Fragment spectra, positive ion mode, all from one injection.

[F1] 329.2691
peak_mz:67.0547, rel:561, annotation:C5H7+
peak_mz:69.0703, rel:213, annotation:C5H9+
peak_mz:71.0495, rel:116, annotation:C4H7O+
peak_mz:81.0702, rel:999, annotation:C6H9+
peak_mz:83.0858, rel:185, annotation:C6H11+
peak_mz:93.0701, rel:180, annotation:C7H9+
peak_mz:95.0857, rel:979, annotation:C7H11+
peak_mz:97.1014, rel:150, annotation:C7H13+
peak_mz:107.0859, rel:190, annotation:C8H11+
peak_mz:109.1016, rel:644, annotation:C8H13+
peak_mz:119.0860, rel:124, annotation:C9H11+
peak_mz:121.1016, rel:297, annotation:C9H13+
peak_mz:123.1173, rel:328, annotation:C9H15+
peak_mz:133.1018, rel:139, annotation:C10H13+
peak_mz:135.1174, rel:226, annotation:C10H15+
peak_mz:137.1331, rel:134, annotation:C10H17+
peak_mz:147.1173, rel:179, annotation:C11H15+
peak_mz:161.1327, rel:187, annotation:C12H17+
peak_mz:173.1178, rel:112, annotation:C9H17O3+
peak_mz:243.2111, rel:129, annotation:C18H27+ (CH10O4 lost)
peak_mz:261.2217, rel:278, annotation:C18H29O+ (CH8O3 lost)
peak_mz:279.2323, rel:500, annotation:C18H31O2+ (CH6O2 lost)
C19H37O4+; most likely C19H36O4 as [M+H]+. No structure assigned. Estimated probability 0.86. Retention 5.1 min.

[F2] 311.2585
peak_mz:55.0548, rel:140, annotation:C4H7+
peak_mz:67.0547, rel:557, annotation:C5H7+
peak_mz:69.0703, rel:209, annotation:C5H9+
peak_mz:71.0495, rel:169, annotation:C4H7O+
peak_mz:79.0545, rel:128, annotation:C6H7+
peak_mz:81.0701, rel:991, annotation:C6H9+
peak_mz:83.0858, rel:197, annotation:C6H11+
peak_mz:85.0650, rel:146, annotation:C5H9O+
peak_mz:93.0701, rel:209, annotation:C7H9+
peak_mz:95.0857, rel:999, annotation:C7H11+
peak_mz:97.1014, rel:167, annotation:C7H13+
peak_mz:107.0858, rel:188, annotation:C8H11+
peak_mz:109.1015, rel:551, annotation:C8H13+
peak_mz:121.1016, rel:299, annotation:C9H13+
peak_mz:123.1172, rel:256, annotation:C9H15+
peak_mz:125.0966, rel:208, annotation:C8H13O+
peak_mz:133.1017, rel:149, annotation:C10H13+
peak_mz:135.1174, rel:213, annotation:C10H15+
peak_mz:147.1173, rel:179, annotation:C11H15+
peak_mz:161.1327, rel:182, annotation:C12H17+
peak_mz:261.2217, rel:158, annotation:C18H29O+ (CH6O2 lost)
peak_mz:279.2324, rel:166, annotation:C18H31O2+ (CH4O lost)
The ion is C19H35O3+. Estimated probability 1.00. Retention 5.1 min.

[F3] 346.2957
peak_mz:67.0547, rel:491, annotation:C5H7+
peak_mz:69.0703, rel:175, annotation:C5H9+
peak_mz:81.0701, rel:999, annotation:C6H9+
peak_mz:83.0858, rel:178, annotation:C6H11+
peak_mz:93.0701, rel:166, annotation:C7H9+
peak_mz:95.0857, rel:977, annotation:C7H11+
peak_mz:97.1014, rel:163, annotation:C7H13+
peak_mz:107.0858, rel:169, annotation:C8H11+
peak_mz:109.1015, rel:679, annotation:C8H13+
peak_mz:119.0860, rel:131, annotation:C9H11+
peak_mz:121.1016, rel:293, annotation:C9H13+
peak_mz:123.1172, rel:413, annotation:C9H15+
peak_mz:133.1017, rel:139, annotation:C10H13+
peak_mz:135.1174, rel:215, annotation:C10H15+
peak_mz:137.1331, rel:156, annotation:C10H17+
peak_mz:147.1174, rel:185, annotation:C11H15+
peak_mz:155.1070, rel:146, annotation:C9H15O2+
peak_mz:161.1327, rel:198, annotation:C12H17+
peak_mz:173.1178, rel:201, annotation:C9H17O3+
peak_mz:243.2111, rel:156, annotation:C18H27+
peak_mz:261.2217, rel:285, annotation:C18H29O+ (CH11NO3 lost)
peak_mz:279.2323, rel:468, annotation:C18H31O2+ (CH9NO2 lost)
C19H40NO4+; most likely C19H36O4 as [M+NH4]+. No structure assigned. Estimated probability 0.94. Retention 5.1 min.

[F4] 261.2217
peak_mz:67.0547, rel:170, annotation:C5H7+
peak_mz:79.0545, rel:150, annotation:C6H7+
peak_mz:81.0702, rel:266, annotation:C6H9+
peak_mz:91.0544, rel:105, annotation:C7H7+
peak_mz:93.0701, rel:226, annotation:C7H9+
peak_mz:95.0858, rel:245, annotation:C7H11+
peak_mz:105.0703, rel:95, annotation:C8H9+
peak_mz:107.0859, rel:182, annotation:C8H11+
peak_mz:109.1016, rel:104, annotation:C8H13+
peak_mz:119.0860, rel:128, annotation:C9H11+
peak_mz:121.1017, rel:489, annotation:C9H13+
peak_mz:131.0862, rel:141, annotation:C10H11+
peak_mz:133.1018, rel:201, annotation:C10H13+
peak_mz:135.1174, rel:312, annotation:C10H15+
peak_mz:145.1017, rel:105, annotation:C11H13+
peak_mz:147.1174, rel:202, annotation:C11H15+
peak_mz:149.1330, rel:115, annotation:C11H17+
peak_mz:159.1172, rel:86, annotation:C12H15+
peak_mz:161.1328, rel:222, annotation:C12H17+
peak_mz:173.1331, rel:86, annotation:C13H17+ (C5H12O lost)
peak_mz:243.2112, rel:338, annotation:C18H27+ (H2O lost)
peak_mz:261.2218, rel:999, annotation:C18H29O+ precursor
The ion is C18H29O+. Estimated probability 1.00. Retention 5.2 min.

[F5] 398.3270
peak_mz:60.0813, rel:121, annotation:C3H10N+
peak_mz:81.0701, rel:20
peak_mz:85.0286, rel:999, annotation:C4H5O2+
peak_mz:86.0319, rel:43
peak_mz:144.1024, rel:25
peak_mz:339.2533, rel:27
peak_mz:398.3271, rel:353, annotation:C23H44NO4+ precursor
The ion is C23H44NO4+. Class: Fatty Acyls. Estimated probability 1.00. Retention 5.2 min.

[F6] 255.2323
peak_mz:55.0548, rel:411, annotation:C4H7+
peak_mz:57.0705, rel:879, annotation:C4H9+
peak_mz:67.0547, rel:340, annotation:C5H7+
peak_mz:69.0703, rel:999, annotation:C5H9+
peak_mz:71.0859, rel:676, annotation:C5H11+
peak_mz:81.0702, rel:780, annotation:C6H9+
peak_mz:83.0858, rel:863, annotation:C6H11+
peak_mz:85.1015, rel:348, annotation:C6H13+
peak_mz:93.0700, rel:308, annotation:C7H9+
peak_mz:95.0857, rel:865, annotation:C7H11+
peak_mz:97.0650, rel:457, annotation:C6H9O+
peak_mz:97.1015, rel:731, annotation:C7H13+
peak_mz:107.0858, rel:644, annotation:C8H11+
peak_mz:109.1016, rel:643, annotation:C8H13+
peak_mz:111.0807, rel:340, annotation:C7H11O+
peak_mz:121.1016, rel:502, annotation:C9H13+
peak_mz:123.1172, rel:362, annotation:C9H15+
peak_mz:135.1176, rel:735, annotation:C10H15+
peak_mz:139.1124, rel:296, annotation:C9H15O+
peak_mz:149.1329, rel:514
peak_mz:163.1485, rel:363
peak_mz:219.2112, rel:519, annotation:C16H27+ (2 H2O lost)
The ion is C16H31O2+. Class: Fatty Acyls. Estimated probability 1.00. Retention 5.2 min.

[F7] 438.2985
peak_mz:69.0703, rel:56
peak_mz:81.0702, rel:63, annotation:C6H9+
peak_mz:83.0858, rel:48, annotation:C6H11+
peak_mz:84.0810, rel:126, annotation:C5H10N+
peak_mz:95.0857, rel:89, annotation:C7H11+
peak_mz:107.0858, rel:44
peak_mz:109.1016, rel:78
peak_mz:121.1017, rel:62
peak_mz:133.1018, rel:45
peak_mz:135.1174, rel:38
peak_mz:147.1174, rel:41
peak_mz:149.1329, rel:45
peak_mz:155.0108, rel:94, annotation:C3H8O5P+
peak_mz:177.1644, rel:42
peak_mz:266.2847, rel:999, annotation:C18H36N+
peak_mz:267.2881, rel:214
peak_mz:284.2953, rel:451, annotation:C18H38NO+
peak_mz:285.2986, rel:99
peak_mz:364.2617, rel:54, annotation:C18H39NO4P+ (C3H6O2 lost)
peak_mz:420.2881, rel:195, annotation:C21H43NO5P+ (H2O lost)
peak_mz:421.2911, rel:44
peak_mz:438.2988, rel:224, annotation:C21H45NO6P+ precursor
Level 3: C21H44NO6P | [M+H]+ | LPE O-16:1 or isomer. The chain is known only by its carbons and double bonds. (ether lysophosphatidylethanolamine). Retention 5.2 min.

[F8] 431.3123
peak_mz:60.0449, rel:142, annotation:C2H6NO+
peak_mz:69.0703, rel:115, annotation:C5H9+
peak_mz:81.0701, rel:103, annotation:C6H9+
peak_mz:83.0858, rel:75, annotation:C6H11+
peak_mz:95.0857, rel:122, annotation:C7H11+
peak_mz:97.1014, rel:90, annotation:C7H13+
peak_mz:106.0502, rel:543, annotation:C3H8NO3+
peak_mz:109.1015, rel:77, annotation:C8H13+
peak_mz:116.0346, rel:150, annotation:C4H6NO3+
peak_mz:121.1016, rel:65, annotation:C9H13+
peak_mz:126.0225, rel:88
peak_mz:145.0614, rel:999, annotation:C5H9N2O3+
peak_mz:163.0714, rel:91, annotation:C5H11N2O4+
peak_mz:262.1442, rel:146
peak_mz:280.2640, rel:141, annotation:C18H34NO+
peak_mz:298.2746, rel:213, annotation:C18H36NO2+
peak_mz:307.2637, rel:240, annotation:C20H35O2+
peak_mz:308.1498, rel:353
peak_mz:326.2694, rel:247, annotation:C19H36NO3+
peak_mz:364.2126, rel:92
peak_mz:395.2913, rel:85, annotation:C22H39N2O4+ (2 H2O lost)
peak_mz:413.3016, rel:207, annotation:C22H41N2O5+ (H2O lost)
C22H43N2O6+; most likely C22H42N2O6 as [M+H]+. No structure assigned. Class: Carboxylic acids and derivatives. Estimated probability 1.00. Retention 5.2 min.
Candidates for C22H42N2O6 [M+H]+, with the chance of each: N-3-hydroxy-13-methyl-hexadecanoyl glycyl-serine, CC(C)CCCCCCCCCCCC(O)CC(=O)NCC(=O)NC(CO)C(=O)O, p=0.23 | CCCCCCCCCCCCCCC(O)CC(=O)NCC(=O)NC(CO)C(=O)O (in silico), p=0.06 | CCCC(C)CCCCCCCCCC(O)CC(=O)NCC(=O)NC(CO)C(=O)O, p=0.03 | not listed, p=0.68

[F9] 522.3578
peak_mz:60.0813, rel:62, annotation:C3H10N+
peak_mz:86.0966, rel:203, annotation:C5H12N+
peak_mz:104.1072, rel:895, annotation:C5H14NO+
peak_mz:105.1106, rel:47
peak_mz:125.0003, rel:75, annotation:C2H6O4P+
peak_mz:184.0740, rel:999, annotation:C5H15NO4P+
peak_mz:185.0774, rel:56
peak_mz:504.3456, rel:30
peak_mz:522.3577, rel:82, annotation:C26H53NO7P+ precursor
Lipid: LPC 18:1 (C26H52NO7P, [M+H]+). The chain is known only by its carbons and double bonds. Retention 5.2 min.

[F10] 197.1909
peak_mz:55.0548, rel:124, annotation:C4H7+
peak_mz:57.0704, rel:117, annotation:C4H9+
peak_mz:67.0547, rel:153, annotation:C5H7+
peak_mz:69.0703, rel:212, annotation:C5H9+
peak_mz:71.0496, rel:49, annotation:C4H7O+
peak_mz:71.0859, rel:83, annotation:C5H11+
peak_mz:74.0968, rel:76
peak_mz:81.0702, rel:576, annotation:C6H9+
peak_mz:83.0858, rel:304, annotation:C6H11+
peak_mz:95.0857, rel:772, annotation:C7H11+
peak_mz:96.0891, rel:55
peak_mz:97.1014, rel:386, annotation:C7H13+
peak_mz:109.1016, rel:999, annotation:C8H13+ (C5H12O lost)
peak_mz:110.1049, rel:89
peak_mz:113.0963, rel:49, annotation:C7H13O+ (C6H12 lost)
peak_mz:113.9641, rel:57
peak_mz:115.9646, rel:62
peak_mz:123.1173, rel:937, annotation:C9H15+ (C4H10O lost)
peak_mz:124.1207, rel:79
peak_mz:137.1331, rel:110, annotation:C10H17+ (C3H8O lost)
peak_mz:179.1800, rel:193, annotation:C13H23+ (H2O lost)
peak_mz:197.1910, rel:85, annotation:C13H25O+ precursor
The ion is C13H25O+. Estimated probability 0.92. Retention 5.2 min.

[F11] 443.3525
peak_mz:69.0703, rel:254, annotation:C5H9+
peak_mz:81.0702, rel:333, annotation:C6H9+
peak_mz:93.0701, rel:147, annotation:C7H9+
peak_mz:95.0857, rel:475, annotation:C7H11+
peak_mz:107.0858, rel:201, annotation:C8H11+
peak_mz:109.1016, rel:340, annotation:C8H13+
peak_mz:119.0860, rel:140, annotation:C9H11+
peak_mz:121.1016, rel:298, annotation:C9H13+
peak_mz:123.1173, rel:162, annotation:C9H15+
peak_mz:133.1018, rel:175, annotation:C10H13+
peak_mz:135.1174, rel:159, annotation:C10H15+
peak_mz:147.1173, rel:128, annotation:C11H15+
peak_mz:149.0966, rel:197
peak_mz:149.1329, rel:261, annotation:C11H17+
peak_mz:151.0758, rel:261, annotation:C9H11O2+
peak_mz:165.0914, rel:999, annotation:C10H13O2+
peak_mz:166.0947, rel:134
peak_mz:177.1643, rel:327, annotation:C13H21+
peak_mz:189.1644, rel:146, annotation:C14H21+
peak_mz:203.1801, rel:141, annotation:C15H23+
peak_mz:249.1853, rel:368, annotation:C16H25O2+
peak_mz:425.3420, rel:234, annotation:C29H45O2+ (H2O lost)
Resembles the [M+H-H2O]+ spectrum of 24(S)-hydroxycholesterol (CC(C)C(O)CCC(C)C1CCC2C3CC=C4CC(O)CCC4(C)C3CCC12C, m/z 385.3465); the precursor differs by +C2H2O2. Ion formula C29H47O3+. The scaffold is a hypothesis. Retention 5.2 min.

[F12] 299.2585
peak_mz:55.0548, rel:419, annotation:C4H7+
peak_mz:57.0704, rel:279, annotation:C4H9+
peak_mz:67.0547, rel:343, annotation:C5H7+
peak_mz:69.0703, rel:987, annotation:C5H9+
peak_mz:81.0702, rel:700, annotation:C6H9+
peak_mz:83.0858, rel:943, annotation:C6H11+
peak_mz:93.0701, rel:247, annotation:C7H9+
peak_mz:95.0857, rel:710, annotation:C7H11+
peak_mz:97.1014, rel:999, annotation:C7H13+
peak_mz:107.0858, rel:233, annotation:C8H11+
peak_mz:109.1015, rel:460, annotation:C8H13+
peak_mz:111.1171, rel:341, annotation:C8H15+
peak_mz:119.0860, rel:183, annotation:C9H11+
peak_mz:121.1016, rel:355, annotation:C9H13+
peak_mz:123.1172, rel:225, annotation:C9H15+
peak_mz:133.1017, rel:264, annotation:C10H13+
peak_mz:135.1174, rel:285, annotation:C10H15+
peak_mz:147.1173, rel:220, annotation:C11H15+
peak_mz:149.1329, rel:271, annotation:C11H17+
peak_mz:161.1327, rel:192, annotation:C12H17+
peak_mz:245.2268, rel:233, annotation:C18H29+ (3 H2O lost)
peak_mz:263.2374, rel:235, annotation:C18H31O+ (2 H2O lost)
The ion is C18H35O3+. Estimated probability 1.00. Retention 5.2 min.

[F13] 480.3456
peak_mz:60.0813, rel:79, annotation:C3H10N+
peak_mz:69.0703, rel:25
peak_mz:71.0733, rel:21
peak_mz:86.0967, rel:401, annotation:C5H12N+
peak_mz:87.1000, rel:21
peak_mz:95.0857, rel:21
peak_mz:98.9844, rel:23
peak_mz:104.1072, rel:999, annotation:C5H14NO+
peak_mz:105.1106, rel:42
peak_mz:125.0004, rel:244, annotation:C2H6O4P+
peak_mz:155.0108, rel:30
peak_mz:165.0914, rel:31
peak_mz:181.0266, rel:155, annotation:C5H10O5P+
peak_mz:184.0741, rel:294, annotation:C5H15NO4P+
peak_mz:240.0999, rel:97, annotation:C8H19NO5P+
peak_mz:310.1443, rel:24
peak_mz:356.1498, rel:49
peak_mz:480.3457, rel:325, annotation:C24H51NO6P+ precursor
The ion is C24H51NO6P+. Class: Glycerophospholipids. Estimated probability 1.00. Retention 5.2 min.

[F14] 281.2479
peak_mz:55.0548, rel:375, annotation:C4H7+
peak_mz:57.0704, rel:267, annotation:C4H9+
peak_mz:67.0547, rel:279, annotation:C5H7+
peak_mz:69.0703, rel:999, annotation:C5H9+
peak_mz:81.0701, rel:640, annotation:C6H9+
peak_mz:83.0858, rel:936, annotation:C6H11+
peak_mz:93.0701, rel:221, annotation:C7H9+
peak_mz:95.0857, rel:646, annotation:C7H11+
peak_mz:97.1014, rel:949, annotation:C7H13+
peak_mz:107.0858, rel:242, annotation:C8H11+
peak_mz:109.1015, rel:416, annotation:C8H13+
peak_mz:111.1171, rel:367, annotation:C8H15+
peak_mz:119.0860, rel:221, annotation:C9H11+
peak_mz:121.1016, rel:328, annotation:C9H13+
peak_mz:123.1172, rel:203, annotation:C9H15+
peak_mz:133.1017, rel:324, annotation:C10H13+
peak_mz:135.1174, rel:260, annotation:C10H15+
peak_mz:147.1174, rel:237, annotation:C11H15+
peak_mz:149.1329, rel:230, annotation:C11H17+
peak_mz:161.1328, rel:205
peak_mz:245.2268, rel:310, annotation:C18H29+ (2 H2O lost)
peak_mz:263.2373, rel:244, annotation:C18H31O+ (H2O lost)
The ion is C18H33O2+. Class: Fatty Acyls. Estimated probability 1.00. Retention 5.2 min.

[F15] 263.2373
peak_mz:57.0704, rel:88, annotation:C4H9+
peak_mz:67.0547, rel:426, annotation:C5H7+
peak_mz:69.0703, rel:145, annotation:C5H9+
peak_mz:79.0545, rel:91, annotation:C6H7+
peak_mz:81.0702, rel:779, annotation:C6H9+
peak_mz:83.0858, rel:148, annotation:C6H11+
peak_mz:93.0701, rel:195, annotation:C7H9+
peak_mz:95.0857, rel:767, annotation:C7H11+
peak_mz:97.1014, rel:92, annotation:C7H13+
peak_mz:107.0859, rel:162, annotation:C8H11+
peak_mz:109.1016, rel:479, annotation:C8H13+
peak_mz:119.0860, rel:121, annotation:C9H11+
peak_mz:121.1017, rel:291, annotation:C9H13+
peak_mz:123.1173, rel:208, annotation:C9H15+
peak_mz:133.1018, rel:171, annotation:C10H13+
peak_mz:135.1174, rel:240, annotation:C10H15+
peak_mz:147.1174, rel:128, annotation:C11H15+
peak_mz:149.1329, rel:234, annotation:C11H17+
peak_mz:161.1328, rel:122, annotation:C12H17+
peak_mz:163.1484, rel:146, annotation:C12H19+
peak_mz:245.2268, rel:370, annotation:C18H29+ (H2O lost)
peak_mz:263.2374, rel:999, annotation:C18H31O+ precursor
The ion is C18H31O+. Class: Fatty Acyls. Estimated probability 1.00. Retention 5.2 min.

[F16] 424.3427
peak_mz:55.0548, rel:36
peak_mz:60.0813, rel:168, annotation:C3H10N+
peak_mz:67.0546, rel:21
peak_mz:69.0703, rel:90, annotation:C5H9+
peak_mz:81.0702, rel:48, annotation:C6H9+
peak_mz:83.0858, rel:56, annotation:C6H11+
peak_mz:85.0286, rel:999, annotation:C4H5O2+
peak_mz:86.0320, rel:41
peak_mz:95.0857, rel:52, annotation:C7H11+
peak_mz:97.1014, rel:38
peak_mz:109.1016, rel:35
peak_mz:133.1017, rel:23
peak_mz:144.1024, rel:40
peak_mz:151.0758, rel:24
peak_mz:165.0914, rel:29
peak_mz:424.3428, rel:388, annotation:C25H46NO4+ precursor
The ion is C25H46NO4+. Class: Fatty Acyls. Estimated probability 1.00. Retention 5.2 min.

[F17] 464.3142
peak_mz:55.0548, rel:48, annotation:C4H7+
peak_mz:57.0704, rel:50, annotation:C4H9+
peak_mz:67.0547, rel:90, annotation:C5H7+
peak_mz:69.0703, rel:81, annotation:C5H9+
peak_mz:70.0655, rel:56, annotation:C4H8N+
peak_mz:81.0702, rel:135, annotation:C6H9+
peak_mz:83.0858, rel:78, annotation:C6H11+
peak_mz:84.0810, rel:106, annotation:C5H10N+
peak_mz:95.0857, rel:154, annotation:C7H11+
peak_mz:97.1014, rel:59, annotation:C7H13+
peak_mz:98.9844, rel:84, annotation:H4O4P+
peak_mz:109.1016, rel:81, annotation:C8H13+
peak_mz:155.0108, rel:101, annotation:C3H8O5P+
peak_mz:173.0216, rel:59, annotation:C3H10O6P+
peak_mz:292.3004, rel:999, annotation:C20H38N+
peak_mz:293.3037, rel:240
peak_mz:310.3110, rel:663, annotation:C20H40NO+
peak_mz:311.3145, rel:168
peak_mz:390.2773, rel:84, annotation:C20H41NO4P+ (C3H6O2 lost)
peak_mz:446.3037, rel:267, annotation:C23H45NO5P+ (H2O lost)
peak_mz:447.3065, rel:84
peak_mz:464.3142, rel:341, annotation:C23H47NO6P+ precursor
C23H47NO6P+; most likely C23H46NO6P as [M+H]+. No structure assigned. Class: Glycerophospholipids. Estimated probability 0.96. Retention 5.2 min.
Candidates for C23H46NO6P [M+H]+, with the chance of each: CCCCCC=CCC=CCCCCCCCCNCCOP(=O)(O)OCC(O)CO (in silico), p=0.13 | not listed, p=0.87

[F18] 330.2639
peak_mz:55.0548, rel:48, annotation:C4H7+
peak_mz:57.0704, rel:59, annotation:C4H9+
peak_mz:67.0547, rel:74, annotation:C5H7+
peak_mz:69.0703, rel:114, annotation:C5H9+
peak_mz:71.0859, rel:43, annotation:C5H11+
peak_mz:76.0396, rel:999, annotation:C2H6NO2+
peak_mz:81.0701, rel:136, annotation:C6H9+
peak_mz:83.0858, rel:112, annotation:C6H11+
peak_mz:93.0701, rel:48, annotation:C7H9+
peak_mz:95.0857, rel:112, annotation:C7H11+
peak_mz:97.0650, rel:36, annotation:C6H9O+
peak_mz:97.1014, rel:113, annotation:C7H13+
peak_mz:107.0858, rel:57, annotation:C8H11+
peak_mz:109.1015, rel:65, annotation:C8H13+
peak_mz:111.1172, rel:34, annotation:C8H15+
peak_mz:121.1016, rel:134, annotation:C9H13+
peak_mz:123.1172, rel:49, annotation:C9H15+
peak_mz:135.1174, rel:102, annotation:C10H15+
peak_mz:149.1329, rel:45, annotation:C11H17+
peak_mz:219.2111, rel:68, annotation:C16H27+
peak_mz:237.2216, rel:56, annotation:C16H29O+ (C2H7NO3 lost)
peak_mz:312.2537, rel:137, annotation:C18H34NO3+ (H2O lost)
C18H35NO4, seen as [M+H]+. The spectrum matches 3-hydroxyhexadecanoyl glycine, CCCCCCCCCCCCCC(O)CC(=O)NCC(=O)O (MSI level 2). Chain, branch and double-bond positions are not determined. (Organic acids and derivatives / Carboxylic acids and derivatives). Retention 5.3 min.

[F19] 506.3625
peak_mz:60.0813, rel:76, annotation:C3H10N+
peak_mz:86.0967, rel:367, annotation:C5H12N+
peak_mz:95.0857, rel:21
peak_mz:104.1073, rel:999, annotation:C5H14NO+
peak_mz:105.1107, rel:41
peak_mz:125.0004, rel:225, annotation:C2H6O4P+
peak_mz:181.0266, rel:121, annotation:C5H10O5P+
peak_mz:184.0741, rel:277, annotation:C5H15NO4P+
peak_mz:240.0999, rel:77, annotation:C8H19NO5P+
peak_mz:506.3629, rel:231, annotation:C26H53NO6P+ precursor
[M+H]+ of LPC O-18:2, C26H52NO6P. Estimated probability 0.92. Retention 5.3 min.

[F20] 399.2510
peak_mz:55.0548, rel:294, annotation:C4H7+
peak_mz:57.0704, rel:763, annotation:C4H9+ from *CCCC
peak_mz:58.0738, rel:35
peak_mz:59.0497, rel:69, annotation:C3H7O+
peak_mz:60.0813, rel:34
peak_mz:81.0702, rel:27
peak_mz:83.0858, rel:351, annotation:C6H11+
peak_mz:85.0287, rel:288, annotation:C4H5O2+
peak_mz:95.0857, rel:26
peak_mz:98.9844, rel:169, annotation:H4O4P+
peak_mz:101.0964, rel:457, annotation:C6H13O+ from *CCOCCCC
peak_mz:102.0997, rel:25
peak_mz:125.0003, rel:63, annotation:C2H6O4P+
peak_mz:142.1232, rel:29
peak_mz:143.0110, rel:182, annotation:C2H8O5P+
peak_mz:197.0817, rel:72, annotation:C10H13O4+
peak_mz:199.0740, rel:999, annotation:C6H16O5P+
peak_mz:200.0773, rel:64
peak_mz:243.0995, rel:27
peak_mz:299.1623, rel:331, annotation:C12H28O6P+ from *OP(=O)(OCCOCCCC)OCCOCCCC
peak_mz:300.1657, rel:48
peak_mz:399.2513, rel:79, annotation:C18H40O7P+ precursor
Tri(butoxyethyl)phosphate, CCCCOCCOP(=O)(OCCOCCCC)OCCOCCCC; C18H39O7P, [M+H]+. No standard was run. Class: Organic phosphoric acids and derivatives. Estimated probability 0.95. Retention 5.3 min.
Candidates for C18H39O7P [M+H]+, with the chance of each: Tri(butoxyethyl)phosphate, CCCCOCCOP(=O)(OCCOCCCC)OCCOCCCC, p=0.95 | not listed, p=0.05

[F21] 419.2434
peak_mz:81.0702, rel:100, annotation:C6H9+
peak_mz:93.0701, rel:58, annotation:C7H9+
peak_mz:95.0857, rel:127, annotation:C7H11+
peak_mz:107.0858, rel:67, annotation:C8H11+
peak_mz:109.1015, rel:79, annotation:C8H13+
peak_mz:119.0860, rel:37
peak_mz:123.1172, rel:87, annotation:C9H15+
peak_mz:133.1017, rel:45, annotation:C10H13+
peak_mz:151.0758, rel:49, annotation:C9H11O2+
peak_mz:151.1122, rel:65, annotation:C10H15O+
peak_mz:169.0863, rel:46, annotation:C9H13O3+
peak_mz:181.0865, rel:55, annotation:C10H13O3+
peak_mz:195.1025, rel:60, annotation:C11H15O3+
peak_mz:197.0818, rel:999, annotation:C10H13O4+
peak_mz:198.0851, rel:102
peak_mz:219.1020, rel:47, annotation:C13H15O3+
peak_mz:223.0969, rel:33
peak_mz:231.1019, rel:82, annotation:C14H15O3+
peak_mz:235.0968, rel:59, annotation:C13H15O4+
peak_mz:237.1125, rel:69, annotation:C13H17O4+
peak_mz:263.1282, rel:35
peak_mz:401.2330, rel:37
The ion is C24H35O6+. Class: Prenol lipids. Estimated probability 0.99. Retention 5.3 min.

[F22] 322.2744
peak_mz:55.0548, rel:145, annotation:C4H7+
peak_mz:57.0704, rel:168, annotation:C4H9+
peak_mz:62.0606, rel:999, annotation:C2H8NO+
peak_mz:67.0547, rel:153, annotation:C5H7+
peak_mz:69.0703, rel:465, annotation:C5H9+
peak_mz:81.0702, rel:341, annotation:C6H9+
peak_mz:83.0858, rel:416, annotation:C6H11+
peak_mz:93.0701, rel:149, annotation:C7H9+
peak_mz:95.0857, rel:348, annotation:C7H11+
peak_mz:97.1014, rel:421, annotation:C7H13+
peak_mz:107.0858, rel:149, annotation:C8H11+
peak_mz:109.1016, rel:228, annotation:C8H13+
peak_mz:111.1172, rel:229, annotation:C8H15+
peak_mz:121.1017, rel:152, annotation:C9H13+
peak_mz:123.1173, rel:148, annotation:C9H15+
peak_mz:133.1018, rel:166, annotation:C10H13+
peak_mz:135.1174, rel:138, annotation:C10H15+
peak_mz:147.1174, rel:132, annotation:C11H15+
peak_mz:149.1329, rel:122, annotation:C11H17+
peak_mz:161.1328, rel:123, annotation:C12H17+
peak_mz:245.2268, rel:257, annotation:C18H29+ (C2H7NO2 lost)
peak_mz:263.2375, rel:281, annotation:C18H31O+ (C2H5NO lost)
NAE 18:3, C20H35NO2, [M+H]+; N-acylethanolamine by its class-specific fragments. Retention 5.3 min.

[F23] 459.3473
peak_mz:81.0701, rel:388, annotation:C6H9+
peak_mz:93.0701, rel:245, annotation:C7H9+
peak_mz:95.0857, rel:674, annotation:C7H11+
peak_mz:107.0859, rel:402, annotation:C8H11+
peak_mz:109.1016, rel:721, annotation:C8H13+
peak_mz:121.1016, rel:788, annotation:C9H13+
peak_mz:123.1172, rel:326, annotation:C9H15+
peak_mz:135.1174, rel:420, annotation:C10H15+
peak_mz:147.1174, rel:316, annotation:C11H15+
peak_mz:149.1329, rel:658, annotation:C11H17+
peak_mz:151.0758, rel:540, annotation:C9H11O2+
peak_mz:165.0914, rel:887, annotation:C10H13O2+
peak_mz:173.1330, rel:240, annotation:C13H17+
peak_mz:175.1487, rel:251, annotation:C13H19+
peak_mz:177.1643, rel:999, annotation:C13H21+
peak_mz:187.1489, rel:269, annotation:C14H19+
peak_mz:189.1645, rel:290, annotation:C14H21+
peak_mz:191.1074, rel:373, annotation:C12H15O2+
peak_mz:201.1647, rel:382, annotation:C15H21+
peak_mz:203.1801, rel:420, annotation:C15H23+
peak_mz:247.1696, rel:244, annotation:C16H23O2+
peak_mz:441.3369, rel:293, annotation:C29H45O3+ (H2O lost)
C29H47O4+; most likely C29H46O4 as [M+H]+. No structure assigned. Class: Prenol lipids. Estimated probability 0.95. Retention 5.3 min.

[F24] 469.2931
peak_mz:57.0340, rel:51, annotation:C3H5O+
peak_mz:57.0704, rel:101, annotation:C4H9+
peak_mz:69.0703, rel:60, annotation:C5H9+
peak_mz:71.0859, rel:101, annotation:C5H11+
peak_mz:81.0701, rel:44, annotation:C6H9+
peak_mz:83.0858, rel:71, annotation:C6H11+
peak_mz:85.1014, rel:61, annotation:C6H13+
peak_mz:89.0599, rel:114, annotation:C4H9O2+
peak_mz:95.0857, rel:58, annotation:C7H11+
peak_mz:97.1014, rel:77, annotation:C7H13+
peak_mz:98.9844, rel:442, annotation:H4O4P+
peak_mz:109.1015, rel:38
peak_mz:111.1172, rel:33
peak_mz:121.1016, rel:26
peak_mz:133.0865, rel:60, annotation:C6H13O3+
peak_mz:155.0107, rel:999, annotation:C3H8O5P+
peak_mz:156.0140, rel:31
peak_mz:173.0215, rel:144, annotation:C3H10O6P+
peak_mz:177.1643, rel:24
peak_mz:189.1644, rel:33
peak_mz:205.1593, rel:35
peak_mz:229.0475, rel:128, annotation:C6H14O7P+
[M+H]+ of LPG O-16:1, C22H45O8P. Estimated probability 0.90. Retention 5.3 min.

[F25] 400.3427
peak_mz:57.0704, rel:22
peak_mz:60.0813, rel:125, annotation:C3H10N+
peak_mz:85.0286, rel:999, annotation:C4H5O2+
peak_mz:86.0320, rel:40
peak_mz:95.0857, rel:22
peak_mz:133.0653, rel:26
peak_mz:144.1024, rel:24
peak_mz:151.0757, rel:40
peak_mz:341.2690, rel:46, annotation:C20H37O4+ (C3H9N lost)
peak_mz:400.3427, rel:339, annotation:C23H46NO4+ precursor
The ion is C23H46NO4+. Class: Fatty Acyls. Estimated probability 1.00. Retention 5.4 min.

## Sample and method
Sample origin: Mus musculus
Instrument: Q-Exactive
Preparation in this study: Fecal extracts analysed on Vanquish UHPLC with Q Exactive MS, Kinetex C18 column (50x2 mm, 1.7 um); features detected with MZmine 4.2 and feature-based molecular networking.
Genotype: Apoe knockout
Material: feces
Study: ApoEKO IHC mousegut
Repository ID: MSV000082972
